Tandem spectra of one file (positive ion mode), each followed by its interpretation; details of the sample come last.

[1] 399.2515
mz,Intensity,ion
199.0733,100,C6H16O5P+
299.1622,37,C12H28O6P+ from *OP(=O)(OCCOCCCC)OCCOCCCC
101.0967,25,C6H13O+ from *CCOCCCC
83.0863,24,C6H11+
98.9848,20,H4O4P+
143.0106,18,C2H8O5P+
399.2530,6,precursor
125.0004,6,C2H6O4P+
243.0989,3,
225.0888,3,C8H18O5P+
What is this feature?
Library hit: Tri(butoxyethyl)phosphate; C18H39O7P; [M+H]+; CCCCOCCOP(=O)(OCCOCCCC)OCCOCCCC. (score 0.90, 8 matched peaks). Retention time: 6.4 min.

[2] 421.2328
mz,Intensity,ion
421.2327,100,precursor
146.9819,34,C2H5NaO4P+
321.1445,28,C12H27NaO6P+
203.0450,5,C6H13NaO4P+
221.0554,4,C6H15NaO5P+
194.1154,4,
159.1172,3,C12H15+
93.0709,3,C7H9+
188.1115,3,
80.9490,3,
309.7497,3,
261.1645,2,
286.2032,2,
Identity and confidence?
Ion C18H39NaO7P+, likely [M+Na]+ of C18H39O7P; structure open. Class: Organic phosphoric acids and derivatives. (p = 0.97). Retention time: 6.4 min.
Candidates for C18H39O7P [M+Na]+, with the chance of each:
0.17 Tri(butoxyethyl)phosphate, CCCCOCCOP(=O)(OCCOCCCC)OCCOCCCC
0.83 something else

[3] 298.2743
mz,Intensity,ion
95.0861,100,C7H11+
81.0706,87,C6H9+
155.1432,57,C10H19O+
83.0863,50,C6H11+
245.2268,48,C18H29+ (2 H2O + NH3 lost)
109.1017,48,C8H13+
97.1017,44,C7H13+
263.2370,31,C18H31O+ (H2O + NH3 lost)
281.2478,30,C18H33O2+ (NH3 lost)
123.1173,29,C9H15+
85.1019,26,C6H13+
298.2758,22,precursor
137.1326,22,C10H17+
133.1017,17,C10H13+
161.1326,17,C12H17+
121.1017,16,C9H13+
111.1174,16,C8H15+
149.1321,15,
119.0858,15,C9H11+
93.0704,15,C7H9+
135.1173,12,C10H15+
147.1173,11,C11H15+
Annotation?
The ion is C18H36NO2+. Class: Fatty Acyls. (p = 1.00). Retention time: 6.5 min.

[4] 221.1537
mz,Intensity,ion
221.1540,100,precursor
193.1588,40,C13H21O+ (CO lost)
165.0913,36,C10H13O2+ (C4H8 lost)
153.0913,29,C9H13O2+ (C5H8 lost)
203.1433,12,C14H19O+ (H2O lost)
107.0860,12,C8H11+
165.0546,8,
179.1436,8,C12H19O+ (C2H2O lost)
185.1329,5,C14H17+ (2 H2O lost)
119.0859,5,C9H11+
95.0861,5,C7H11+
137.0962,5,C9H13O+ (C5H8O lost)
147.0803,5,C10H11O+ (C4H10O lost)
90.9773,4,
109.1016,4,C8H13+
163.1121,4,C11H15O+ (C3H6O lost)
93.0702,3,C7H9+
135.0808,3,C9H11O+ (C5H10O lost)
133.1015,3,C10H13+ (C4H8O2 lost)
121.1017,3,C9H13+
161.0961,3,C11H13O+ (C3H8O lost)
105.0703,3,C8H9+
Annotation?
The ion is C14H21O2+. (p = 1.00). Retention time: 6.5 min.

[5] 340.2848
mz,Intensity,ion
277.2165,100,C18H29O2+ (C2H9NO lost)
151.1119,14,C10H15O+
161.1327,11,C12H17+
93.0705,10,C7H9+
81.0706,9,C6H9+
95.0497,9,C6H7O+
295.2275,8,C18H31O3+ (C2H7N lost)
107.0860,8,C8H11+
147.1170,7,C11H15+
135.1168,7,C10H15+
149.1325,7,C11H17+
95.0863,6,C7H11+
241.1949,6,
105.0704,6,C8H9+
133.1015,6,C10H13+
79.0549,6,C6H7+
121.1014,5,C9H13+
125.0968,5,C8H13O+
83.0862,4,C6H11+
163.1483,4,C12H19+
259.2062,4,C18H27O+ (C2H11NO2 lost)
231.2110,4,
Annotation?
Ion C20H38NO3+, likely [M+NH4]+ of C20H34O3; structure open. (p = 0.94). Retention time: 6.5 min.

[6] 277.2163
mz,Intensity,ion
277.2165,100,precursor
93.0705,52,C7H9+
107.0861,31,C8H11+
79.0549,30,C6H7+
81.0706,26,C6H9+
95.0498,23,C6H7O+
161.1327,21,C12H17+
105.0704,20,C8H9+
151.1120,19,C10H15O+
147.1170,18,C11H15+
95.0862,18,C7H11+
135.1171,17,C10H15+
91.0548,17,C7H7+
149.1327,17,C11H17+
133.1014,17,C10H13+
121.1015,16,C9H13+
81.0342,14,C5H5O+
119.0860,13,C9H11+
163.1484,11,C12H19+
109.1017,10,C8H13+
241.1955,9,C18H25+ (2 H2O lost)
171.1169,9,
What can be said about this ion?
The ion is C18H29O2+. (p = 1.00) May be an in-source fragment of scan 5. Retention time: 6.6 min.

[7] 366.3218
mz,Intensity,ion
85.1019,100,C6H13+
89.0604,78,
349.2956,35,C19H41O5+ (NH3 lost)
133.0862,29,
141.1639,15,C10H21+
273.2428,15,C16H33O3+ (C3H11NO2 lost)
99.1174,12,C7H15+
83.0862,11,C6H11+
117.0915,11,C6H13O2+
185.1905,11,C12H25O+
87.0447,10,C4H7O2+
229.2164,8,
103.0760,8,C5H11O2+
191.1279,5,C9H19O4+
209.1387,5,C9H21O5+
97.1017,4,
175.1330,3,
291.2535,3,
87.0810,3,
151.0967,3,
147.1019,3,
107.0708,2,
What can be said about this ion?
Ion C19H44NO5+, likely [M+NH4]+ of C19H40O5; structure open. Class: Organooxygen compounds. (p = 0.99). Retention time: 6.6 min.

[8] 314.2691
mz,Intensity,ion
130.1594,100,C8H20N+
282.2431,85,C17H32NO2+ (CH4O lost)
314.2693,38,precursor
254.2482,19,C16H32NO+ (C2H4O2 lost)
125.0966,8,C8H13O+
128.1438,8,C8H18N+
153.0913,7,C9H13O2+
107.0861,6,C8H11+
135.0809,4,
79.0550,2,
Best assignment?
Ion C18H36NO3+, likely [M+H]+ of C18H35NO3; structure open. Class: Fatty Acyls. (p = 0.99). Retention time: 6.6 min.

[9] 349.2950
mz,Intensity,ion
85.1019,100,C6H13+
89.0604,95,
133.0863,38,
83.0863,15,C6H11+
99.1176,9,C7H15+
87.0448,9,C4H7O2+
117.0912,8,C6H13O2+
141.1641,7,C10H21+
273.2422,6,
185.1893,5,
103.0763,5,C5H11O2+
87.0809,4,C5H11O+
97.1023,4,
135.1018,3,
93.0704,3,
121.1017,3,
150.0561,3,
Identity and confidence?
The ion is C19H41O5+. Class: Organooxygen compounds. (p = 1.00). Retention time: 6.6 min.

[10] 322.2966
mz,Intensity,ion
89.0604,100,
85.1019,36,C6H13+
131.1070,11,C7H15O2+
229.2164,10,C14H29O2+ (C3H11NO2 lost)
87.0448,8,C4H7O2+
305.2693,8,C17H37O4+ (NH3 lost)
83.0863,7,C6H11+
147.1020,6,C7H15O3+
287.2590,5,C17H35O3+ (H2O + NH3 lost)
97.1019,3,
107.0708,2,
165.1125,2,
Which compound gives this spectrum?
Ion C17H40NO4+, likely [M+NH4]+ of C17H36O4; structure open. Class: Organooxygen compounds. (p = 0.99). Retention time: 6.6 min.
Candidates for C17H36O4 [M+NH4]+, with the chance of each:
0.16 CCCCCCCCCCOCCOCCOCC(C)O (in silico)
0.84 something else

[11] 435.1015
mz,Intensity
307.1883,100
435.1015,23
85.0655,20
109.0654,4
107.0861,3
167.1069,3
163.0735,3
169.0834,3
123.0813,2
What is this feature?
Unassigned. Retention time: 6.6 min.

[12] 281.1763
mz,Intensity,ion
221.1539,100,C14H21O2+ (C2H4O2 lost)
249.1494,89,C15H21O3+ (CH4O lost)
101.0603,81,C5H9O2+
129.0550,69,C6H9O3+
179.1070,24,C11H15O2+
249.1857,19,
119.0860,9,C9H11+
213.1640,9,
145.1017,9,C11H13+
109.1019,7,C8H13+
221.1907,6,
231.1750,6,
107.0862,6,C8H11+
151.1126,5,C10H15O+
81.0707,5,C6H9+
157.1019,4,
95.0865,4,
147.1170,4,
121.1015,4,
133.1019,4,
83.0862,4,
137.0968,4,
What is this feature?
Ion C16H25O4+, likely [M+H]+ of C16H24O4; structure open. (p = 0.77). Retention time: 6.6 min.

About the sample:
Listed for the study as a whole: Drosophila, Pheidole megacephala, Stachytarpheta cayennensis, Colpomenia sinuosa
MS platform: Q Exactive
Latitude and longitude as deposited: 21.65 N, 158.07 W
Extract: methanol (100%)
Method: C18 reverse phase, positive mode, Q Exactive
Material: seawater dissolved organic matter
Data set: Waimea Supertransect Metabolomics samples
